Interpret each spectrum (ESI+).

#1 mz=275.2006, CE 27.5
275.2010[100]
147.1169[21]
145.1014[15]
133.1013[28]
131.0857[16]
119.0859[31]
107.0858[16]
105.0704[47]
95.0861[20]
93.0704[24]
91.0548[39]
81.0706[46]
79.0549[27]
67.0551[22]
The ion is C18H27O2+. Likely class: Fatty Acyls.
Peak assignments: 275.2010: precursor; 147.1169: C11H15+; 145.1014: C11H13+; 133.1013: C10H13+; 131.0857: C10H11+; 119.0859: C9H11+; 107.0858: C8H11+; 105.0704: C8H9+; 95.0861: C7H11+; 93.0704: C7H9+; 91.0548: C7H7+; 81.0706: C6H9+; 79.0549: C6H7+; 67.0551: C5H7+

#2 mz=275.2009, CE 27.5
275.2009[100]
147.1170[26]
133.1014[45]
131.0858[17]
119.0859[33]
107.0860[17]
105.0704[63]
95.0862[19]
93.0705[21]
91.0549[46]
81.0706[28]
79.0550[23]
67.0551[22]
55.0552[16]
The ion is C18H27O2+. Likely class: Fatty Acyls.
Peak assignments: 275.2009: precursor; 147.1170: C11H15+; 133.1014: C10H13+; 131.0858: C10H11+; 119.0859: C9H11+; 107.0860: C8H11+; 105.0704: C8H9+; 95.0862: C7H11+; 93.0705: C7H9+; 91.0549: C7H7+; 81.0706: C6H9+; 79.0550: C6H7+; 67.0551: C5H7+; 55.0552: C4H7+

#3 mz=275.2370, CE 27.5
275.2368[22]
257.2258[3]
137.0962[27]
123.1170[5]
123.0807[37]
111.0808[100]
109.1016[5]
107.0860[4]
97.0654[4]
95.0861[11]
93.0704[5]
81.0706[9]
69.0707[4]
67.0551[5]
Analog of alpha-Cyperone (C=C(C)C1C=C2C(C)C(=O)CCC2(C)CC1); mass difference +56.0626, +C4H8. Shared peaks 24, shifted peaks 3. Likely C19H30O, observed as [M+H]+. The scaffold is a hypothesis.
Peak assignments: 275.2368: precursor; 137.0962: C9H13O+; 123.1170: C9H15+; 123.0807: C8H11O+; 111.0808: C7H11O+; 109.1016: C8H13+; 107.0860: C8H11+; 97.0654: C6H9O+; 95.0861: C7H11+; 93.0704: C7H9+; 81.0706: C6H9+; 69.0707: C5H9+; 67.0551: C5H7+

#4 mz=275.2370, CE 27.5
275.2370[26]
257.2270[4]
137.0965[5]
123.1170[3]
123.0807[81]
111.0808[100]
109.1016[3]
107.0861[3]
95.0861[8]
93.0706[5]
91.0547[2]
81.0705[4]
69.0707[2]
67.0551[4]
Likely formula C19H30O ([M+H]+, ion C19H31O+). Likely class: Prenol lipids.
Peak assignments: 275.2370: precursor; 257.2270: C19H29+; 137.0965: C9H13O+; 123.0807: C8H11O+; 111.0808: C7H11O+; 95.0861: C7H11+; 93.0706: C7H9+; 81.0705: C6H9+
Chance of each structure for C19H30O [M+H]+: C=C1C(=O)CCC2C1(C)CCC1C(C)(C)CCCC12C (18%); CCC1=C2CCC3C(C)(C)CCCC3(C)C2CCC1=O (8%); CC(=O)C1=CC2(C)CCC3C(C)(C)CCCC3(C)C2C1 (4%); CC(C)C1CCC2(C)CC3=CC(=O)CC3C(C)CCC12 (4%); none of these (66%)

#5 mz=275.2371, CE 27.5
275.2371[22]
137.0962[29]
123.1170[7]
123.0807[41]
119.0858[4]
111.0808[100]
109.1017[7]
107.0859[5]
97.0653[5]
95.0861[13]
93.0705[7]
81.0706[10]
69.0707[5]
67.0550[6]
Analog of alpha-Cyperone (C=C(C)C1C=C2C(C)C(=O)CCC2(C)CC1); mass difference +56.0626, +C4H8. 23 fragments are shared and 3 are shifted. Formula C19H30O, [M+H]+. The link is tentative.
Peak assignments: 275.2371: precursor; 137.0962: C9H13O+; 123.1170: C9H15+; 123.0807: C8H11O+; 119.0858: C9H11+; 111.0808: C7H11O+; 109.1017: C8H13+; 107.0859: C8H11+; 97.0653: C6H9O+; 95.0861: C7H11+; 93.0705: C7H9+; 81.0706: C6H9+; 69.0707: C5H9+; 67.0550: C5H7+

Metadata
Organism listed for the study: Platycodon grandiflorus
Acquired on: Q Exactive
Study: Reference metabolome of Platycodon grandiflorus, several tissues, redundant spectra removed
